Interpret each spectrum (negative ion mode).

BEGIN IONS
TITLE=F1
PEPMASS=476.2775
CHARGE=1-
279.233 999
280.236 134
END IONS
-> Likely formula C23H44NO7P ([M-H]-, ion C23H43NO7P-). Class: Glycerophospholipids. Elutes at 78.3 min. CE 35.
Peaks:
279.233 = C18H31O2-

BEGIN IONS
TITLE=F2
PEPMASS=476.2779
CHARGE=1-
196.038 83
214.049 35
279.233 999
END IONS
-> Likely formula C23H44NO7P ([M-H]-, ion C23H43NO7P-). Elutes at 79.5 min. CE 35.
Peaks:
196.038 = C5H11NO5P-
279.233 = C18H31O2-

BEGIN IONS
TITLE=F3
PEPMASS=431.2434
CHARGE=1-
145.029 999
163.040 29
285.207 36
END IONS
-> Likely formula C25H36O6 ([M-H]-, ion C25H35O6-). Elutes at 82.1 min. CE 35.
Peaks:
145.029 = C9H5O2-

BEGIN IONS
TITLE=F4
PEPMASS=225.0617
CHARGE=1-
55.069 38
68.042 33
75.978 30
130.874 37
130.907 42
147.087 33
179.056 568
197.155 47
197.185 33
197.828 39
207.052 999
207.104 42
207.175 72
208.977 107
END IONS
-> The ion is C7H13O8-. Elutes at 76.7 min. CE 35.
Peaks:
179.056 = C6H11O6- (loss of CH2O2)
207.052 = C7H11O7- (loss of H2O)

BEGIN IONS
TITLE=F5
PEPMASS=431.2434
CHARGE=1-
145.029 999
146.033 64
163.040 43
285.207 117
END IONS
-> Likely formula C25H36O6 ([M-H]-, ion C25H35O6-). Elutes at 83.3 min. CE 35.
Peaks:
145.029 = C9H5O2-
163.040 = C9H7O3-
285.207 = C16H29O4-

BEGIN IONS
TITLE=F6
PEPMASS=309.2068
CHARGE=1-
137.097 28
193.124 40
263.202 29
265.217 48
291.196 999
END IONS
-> Likely formula C18H30O4 ([M-H]-, ion C18H29O4-). Elutes at 84.0 min. CE 35.
Peaks:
193.124 = C12H17O2-
265.217 = C17H29O2- (loss of CO2)
291.196 = C18H27O3- (loss of H2O)

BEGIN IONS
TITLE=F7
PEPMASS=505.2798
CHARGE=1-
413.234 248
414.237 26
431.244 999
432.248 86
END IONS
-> The ion is C28H41O8-. Elutes at 76.8 min. CE 35.
Peaks:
413.234 = C25H33O5- (loss of C3H8O3)
431.244 = C25H35O6- (loss of C3H6O2)

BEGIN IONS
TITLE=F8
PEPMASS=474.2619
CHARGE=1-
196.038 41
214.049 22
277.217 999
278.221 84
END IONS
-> LPE 18:3, C23H42NO7P, [M-H]-; lysophosphatidylethanolamine by its class-specific fragments. Elutes at 75.1 min. CE 35.
Peaks:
196.038 = C5H11NO5P-
277.217 = C18H29O2-

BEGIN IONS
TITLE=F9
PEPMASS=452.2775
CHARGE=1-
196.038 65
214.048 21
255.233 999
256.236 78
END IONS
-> lysophosphatidylethanolamine; LPE 16:0; C21H44NO7P; [M-H]-. The spectrum gives chain length, not branching or attachment site. Elutes at 84.1 min. CE 35.
Peaks:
196.038 = C5H11NO5P-
255.233 = C16H31O2-

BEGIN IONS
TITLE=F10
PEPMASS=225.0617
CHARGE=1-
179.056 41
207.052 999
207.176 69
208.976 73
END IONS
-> The ion is C7H13O8-. Elutes at 81.6 min. CE 35.
Peaks:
179.056 = C6H11O6- (loss of CH2O2)
207.052 = C7H11O7- (loss of H2O)

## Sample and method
Listed for the study as a whole: Petroselinum crispum, blank sample
Instrument: LTQ-FT (Thermo Fisher Scientific)
Run details: treatment: cultivation shelf grown; organism: Petroselinum crispum; tissue: shoot
Title: LC-MS analysis of parsley
